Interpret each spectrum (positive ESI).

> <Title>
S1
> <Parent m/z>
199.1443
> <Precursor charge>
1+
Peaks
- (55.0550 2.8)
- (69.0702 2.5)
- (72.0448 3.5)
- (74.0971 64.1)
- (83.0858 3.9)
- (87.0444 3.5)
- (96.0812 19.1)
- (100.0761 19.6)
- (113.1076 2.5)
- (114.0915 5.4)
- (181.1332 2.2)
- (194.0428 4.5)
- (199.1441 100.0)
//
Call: Ion formula C10H19N2O2+; adduct and structure open. Confidence 0.97. Elutes at 1.1 min.
Annotated peaks: 55.0550: C4H7+; 72.0448: C3H6NO+; 74.0971: C4H12N+; 83.0858: C6H11+; 87.0444: C4H7O2+; 96.0812: C6H10N+; 100.0761: C5H10NO+ loss of C5H9NO; 114.0915: C6H12NO+ loss of C4H7NO; 199.1441: precursor

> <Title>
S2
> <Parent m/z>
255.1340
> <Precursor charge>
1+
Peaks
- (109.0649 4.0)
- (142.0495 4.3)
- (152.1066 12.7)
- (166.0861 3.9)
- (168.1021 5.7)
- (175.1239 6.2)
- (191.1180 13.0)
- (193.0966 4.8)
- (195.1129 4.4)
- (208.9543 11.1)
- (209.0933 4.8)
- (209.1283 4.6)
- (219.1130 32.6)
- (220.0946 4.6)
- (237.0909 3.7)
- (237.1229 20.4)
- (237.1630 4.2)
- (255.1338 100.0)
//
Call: Ion formula C12H19N2O4+; adduct and structure open. Confidence 1.00. Elutes at 1.3 min.
Annotated peaks: 109.0649: C7H9O+; 142.0495: C6H8NO3+; 152.1066: C9H14NO+; 166.0861: C9H12NO2+ loss of C3H7NO2; 168.1021: C9H14NO2+ loss of C3H5NO2; 175.1239: C11H15N2+ loss of CH4O4; 191.1180: C11H15N2O+ loss of CH2O2 + H2O; 195.1129: C10H15N2O2+ loss of C2H4O2; 209.0933: C10H13N2O3+ loss of C2H6O; 209.1283: C11H17N2O2+ loss of CH2O2; 219.1130: C12H15N2O2+ loss of 2 H2O; 255.1338: precursor

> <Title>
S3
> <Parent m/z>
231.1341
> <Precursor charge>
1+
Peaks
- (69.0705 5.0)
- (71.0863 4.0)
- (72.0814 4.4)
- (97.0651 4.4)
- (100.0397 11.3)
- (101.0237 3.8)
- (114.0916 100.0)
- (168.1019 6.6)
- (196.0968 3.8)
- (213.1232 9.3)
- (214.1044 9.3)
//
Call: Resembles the [M+H]+ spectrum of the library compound (NCCCCNC(=O)CCC(=O)O, m/z 189.1234); the precursor differs by +C2H2O. Likely C10H18N2O4, observed as [M+H]+. The formula is firmer than the structure. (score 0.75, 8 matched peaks). Elutes at 1.5 min.
Annotated peaks: 72.0814: C4H10N+; 97.0651: C6H9O+; 100.0397: C4H6NO2+; 101.0237: C4H5O3+; 114.0916: C6H12NO+; 168.1019: C9H14NO2+ loss of CH5NO2; 196.0968: C10H14NO3+ loss of H2O + NH3

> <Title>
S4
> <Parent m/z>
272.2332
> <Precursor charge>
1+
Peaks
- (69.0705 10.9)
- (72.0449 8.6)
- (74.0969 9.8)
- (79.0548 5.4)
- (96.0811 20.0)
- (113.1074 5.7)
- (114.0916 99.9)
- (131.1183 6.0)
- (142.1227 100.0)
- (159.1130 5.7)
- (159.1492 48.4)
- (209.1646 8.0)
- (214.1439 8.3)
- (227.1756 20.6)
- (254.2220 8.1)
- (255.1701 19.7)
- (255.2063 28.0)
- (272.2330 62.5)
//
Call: Likely formula C14H29N3O2 ([M+H]+, ion C14H30N3O2+). Confidence 0.94. Elutes at 1.5 min.
Candidates for C14H29N3O2 [M+H]+, with the chance of each: CN(C)C(=O)CCCCCNC(=O)CCCCCN (in silico) (0.10); 6-amino-N-[6-(ethylamino)-6-oxohexyl]hexanamide, CCNC(=O)CCCCCNC(=O)CCCCCN (0.09); something else (0.81)
Annotated peaks: 69.0705: C5H9+; 72.0449: C3H6NO+; 74.0969: C4H12N+; 79.0548: C6H7+; 96.0811: C6H10N+; 113.1074: C6H13N2+; 114.0916: C6H12NO+; 131.1183: C6H15N2O+; 142.1227: C8H16NO+; 159.1130: C7H15N2O2+; 159.1492: C8H19N2O+; 209.1646: C12H21N2O+ loss of C2H9NO; 227.1756: C12H23N2O2+ loss of C2H7N; 272.2330: precursor

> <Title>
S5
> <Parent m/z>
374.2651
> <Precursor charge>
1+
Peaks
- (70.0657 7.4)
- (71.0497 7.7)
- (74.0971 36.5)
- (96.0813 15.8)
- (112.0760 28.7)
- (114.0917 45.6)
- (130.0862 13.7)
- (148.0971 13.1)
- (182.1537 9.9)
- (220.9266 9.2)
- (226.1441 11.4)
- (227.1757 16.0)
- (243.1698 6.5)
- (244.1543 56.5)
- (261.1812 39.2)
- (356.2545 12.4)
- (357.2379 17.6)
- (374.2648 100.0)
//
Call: Likely formula C18H35N3O5 ([M+H]+, ion C18H36N3O5+). Confidence 0.98. Elutes at 1.6 min.
Candidates for C18H35N3O5 [M+H]+, with the chance of each: 6-amino-7-(6-aminohexanoylamino)dodecanedioic acid, NCCCCCC(=O)NC(CCCCC(=O)O)C(N)CCCCC(=O)O (0.12); NCCCCCC(=O)NCCCCCC(=O)NCCCC(O)CC(=O)O (in silico) (0.06); something else (0.82)
Annotated peaks: 70.0657: C4H8N+; 71.0497: C4H7O+; 74.0971: C4H12N+; 96.0813: C6H10N+; 112.0760: C6H10NO+; 114.0917: C6H12NO+; 130.0862: C6H12NO2+; 148.0971: C6H14NO3+; 182.1537: C11H20NO+; 226.1441: C12H20NO3+; 227.1757: C12H23N2O2+; 244.1543: C12H22NO4+; 261.1812: C12H25N2O4+; 356.2545: C18H34N3O4+ loss of H2O; 374.2648: precursor

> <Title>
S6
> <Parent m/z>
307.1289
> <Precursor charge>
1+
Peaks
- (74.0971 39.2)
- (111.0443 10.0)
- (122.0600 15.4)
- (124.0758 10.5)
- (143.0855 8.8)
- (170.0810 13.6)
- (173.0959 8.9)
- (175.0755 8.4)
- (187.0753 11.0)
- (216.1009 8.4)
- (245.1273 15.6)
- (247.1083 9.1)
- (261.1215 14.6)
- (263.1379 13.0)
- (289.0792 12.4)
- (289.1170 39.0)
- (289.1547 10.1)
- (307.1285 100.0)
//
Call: Ion formula C15H19N2O5+; adduct and structure open. Confidence 0.94. Elutes at 1.7 min.
Annotated peaks: 74.0971: C4H12N+; 111.0443: C6H7O2+; 122.0600: C7H8NO+; 124.0758: C7H10NO+; 143.0855: C11H11+; 170.0810: C8H12NO3+; 173.0959: C12H13O+; 175.0755: C11H11O2+; 187.0753: C12H11O2+; 247.1083: C13H15N2O3+ loss of C2H4O2; 307.1285: precursor

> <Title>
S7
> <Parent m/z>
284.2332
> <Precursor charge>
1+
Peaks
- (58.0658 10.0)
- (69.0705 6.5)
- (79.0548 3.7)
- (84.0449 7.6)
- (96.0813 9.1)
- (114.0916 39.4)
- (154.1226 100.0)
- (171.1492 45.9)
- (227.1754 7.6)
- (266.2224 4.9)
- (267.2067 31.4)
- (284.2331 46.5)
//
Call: Likely formula C15H29N3O2 ([M+H]+, ion C15H30N3O2+). Confidence 0.98. Elutes at 1.7 min.
Annotated peaks: 58.0658: C3H8N+; 69.0705: C5H9+; 84.0449: C4H6NO+; 96.0813: C6H10N+; 114.0916: C6H12NO+; 154.1226: C9H16NO+; 171.1492: C9H19N2O+; 227.1754: C12H23N2O2+ loss of C3H7N; 267.2067: C15H27N2O2+ loss of NH3; 284.2331: precursor

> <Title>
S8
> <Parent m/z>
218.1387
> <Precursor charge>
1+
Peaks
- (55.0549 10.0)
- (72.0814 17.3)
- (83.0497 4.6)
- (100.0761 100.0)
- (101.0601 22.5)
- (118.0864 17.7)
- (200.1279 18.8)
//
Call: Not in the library, but it fragments like 3-hydroxynonanoyl 2-aminopentanoic acid (CCCCCCC(O)CC(=O)NC(CCC)C(=O)O) offset by -56.0626 = -C4H8. Formula C10H19NO4, [M+H]+. Reads as C4H8 fewer (shorter chain). The scaffold is a hypothesis. Elutes at 1.8 min.
Annotated peaks: 55.0549: C4H7+; 83.0497: C5H7O+; 100.0761: C5H10NO+; 101.0601: C5H9O2+; 118.0864: C5H12NO2+; 200.1279: C10H18NO3+ loss of H2O

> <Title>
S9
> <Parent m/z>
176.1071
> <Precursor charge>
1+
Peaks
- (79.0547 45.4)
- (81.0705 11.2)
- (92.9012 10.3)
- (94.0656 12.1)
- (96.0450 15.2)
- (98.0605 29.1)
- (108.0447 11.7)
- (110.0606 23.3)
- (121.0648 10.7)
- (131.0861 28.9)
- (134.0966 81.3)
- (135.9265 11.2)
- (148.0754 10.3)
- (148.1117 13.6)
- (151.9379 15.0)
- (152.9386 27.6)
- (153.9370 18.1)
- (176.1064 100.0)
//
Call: Ion formula C11H14NO+; adduct and structure open. Confidence 1.00. Elutes at 1.9 min.
Annotated peaks: 79.0547: C6H7+ loss of C5H7NO; 81.0705: C6H9+ loss of C5H5NO; 94.0656: C6H8N+ loss of C5H6O; 96.0450: C5H6NO+ loss of C6H8; 98.0605: C5H8NO+ loss of C6H6; 108.0447: C6H6NO+ loss of C5H8; 110.0606: C6H8NO+ loss of C5H6; 121.0648: C8H9O+ loss of C3H5N; 131.0861: C10H11+ loss of CH3NO; 134.0966: C9H12N+ loss of C2H2O; 148.0754: C9H10NO+ loss of C2H4; 148.1117: C10H14N+ loss of CO; 176.1064: precursor

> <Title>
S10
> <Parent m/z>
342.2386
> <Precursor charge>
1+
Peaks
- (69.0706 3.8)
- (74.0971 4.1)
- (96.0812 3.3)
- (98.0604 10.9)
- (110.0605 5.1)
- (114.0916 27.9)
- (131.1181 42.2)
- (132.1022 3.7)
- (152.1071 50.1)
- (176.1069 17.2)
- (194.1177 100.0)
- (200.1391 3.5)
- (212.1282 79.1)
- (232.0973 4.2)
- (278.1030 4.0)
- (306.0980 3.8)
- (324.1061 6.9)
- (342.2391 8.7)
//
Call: Likely formula C17H31N3O4 ([M+H]+, ion C17H32N3O4+). Confidence 0.73. Elutes at 1.9 min.
Annotated peaks: 74.0971: C4H12N+; 98.0604: C5H8NO+; 110.0605: C6H8NO+; 114.0916: C6H12NO+; 131.1181: C6H15N2O+; 152.1071: C9H14NO+; 176.1069: C11H14NO+; 194.1177: C11H16NO2+; 212.1282: C11H18NO3+; 342.2391: precursor

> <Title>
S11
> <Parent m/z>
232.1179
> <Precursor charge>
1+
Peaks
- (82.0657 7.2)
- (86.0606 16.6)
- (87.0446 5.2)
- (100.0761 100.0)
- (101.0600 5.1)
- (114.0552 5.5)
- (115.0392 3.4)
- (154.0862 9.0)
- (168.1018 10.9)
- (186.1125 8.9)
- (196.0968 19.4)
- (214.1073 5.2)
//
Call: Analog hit: 3-hydroxybutyroyl 5-aminovaleric acid | CC(O)CC(=O)NCCCCC(=O)O | [M+H]+ | delta +27.9949 | +CO. Ion C10H18NO5+, neutral C10H17NO5. Treat the relationship as a lead only. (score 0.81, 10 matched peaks). Elutes at 1.9 min.
Annotated peaks: 82.0657: C5H8N+; 86.0606: C4H8NO+; 87.0446: C4H7O2+; 100.0761: C5H10NO+; 101.0600: C5H9O2+; 114.0552: C5H8NO2+; 115.0392: C5H7O3+; 154.0862: C8H12NO2+ loss of C2H6O3; 168.1018: C9H14NO2+ loss of CH2O2 + H2O; 186.1125: C9H16NO3+ loss of CH2O2; 196.0968: C10H14NO3+ loss of 2 H2O; 214.1073: C10H16NO4+ loss of H2O

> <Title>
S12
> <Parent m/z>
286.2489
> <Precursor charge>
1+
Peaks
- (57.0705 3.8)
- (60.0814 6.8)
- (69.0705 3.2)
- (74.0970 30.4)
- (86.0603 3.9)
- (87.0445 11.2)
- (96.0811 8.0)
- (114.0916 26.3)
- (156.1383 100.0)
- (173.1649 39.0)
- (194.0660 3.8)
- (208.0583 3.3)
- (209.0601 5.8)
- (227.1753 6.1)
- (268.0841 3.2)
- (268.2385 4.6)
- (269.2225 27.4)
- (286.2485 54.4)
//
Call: Likely formula C15H31N3O2 ([M+H]+, ion C15H32N3O2+). Confidence 0.97. Elutes at 2.0 min.
Candidates for C15H31N3O2 [M+H]+, with the chance of each: 6-amino-N-[6-oxo-6-(propylamino)hexyl]hexanamide, CCCNC(=O)CCCCCNC(=O)CCCCCN (0.30); something else (0.70)
Annotated peaks: 60.0814: C3H10N+; 74.0970: C4H12N+; 87.0445: C4H7O2+; 96.0811: C6H10N+; 114.0916: C6H12NO+; 156.1383: C9H18NO+; 173.1649: C9H21N2O+; 227.1753: C12H23N2O2+ loss of C3H9N; 268.2385: C15H30N3O+ loss of H2O; 269.2225: C15H29N2O2+ loss of NH3; 286.2485: precursor

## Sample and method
Source given for the study: environmental samples
MS platform: Q Exactive
Method: LC-MS/MS positive mode, Q Exactive
Material: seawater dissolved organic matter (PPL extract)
Setting: shipboard incubation experiment
Title: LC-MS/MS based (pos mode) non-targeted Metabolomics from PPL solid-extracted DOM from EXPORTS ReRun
